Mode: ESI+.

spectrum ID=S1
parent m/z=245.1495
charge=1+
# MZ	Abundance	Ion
227.1417	21
227.1082	21
200.0921	35	C9H14NO4+ (C2H7N lost)
187.0269	34
182.0814	28	C9H12NO3+ (C2H9NO lost)
158.0812	22	C7H12NO3+ (C4H9NO lost)
141.0545	97	C7H9O3+
140.0707	32	C7H10NO2+
123.0804	28	C8H11O+
123.0442	22	C7H7O2+
119.0857	26	C9H11+
100.1121	66	C6H14N+
99.0441	100	C5H7O2+
97.0649	21	C6H9O+
95.0856	28	C7H11+
95.0493	29	C6H7O+
93.0699	28	C7H9+
86.0966	33	C5H12N+
Annotation: Ion formula C11H21N2O4+; adduct and structure open. Observed at 1.9 min.

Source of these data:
Source given for the study: environmental samples
Mass spectrometer: Q Exactive
Study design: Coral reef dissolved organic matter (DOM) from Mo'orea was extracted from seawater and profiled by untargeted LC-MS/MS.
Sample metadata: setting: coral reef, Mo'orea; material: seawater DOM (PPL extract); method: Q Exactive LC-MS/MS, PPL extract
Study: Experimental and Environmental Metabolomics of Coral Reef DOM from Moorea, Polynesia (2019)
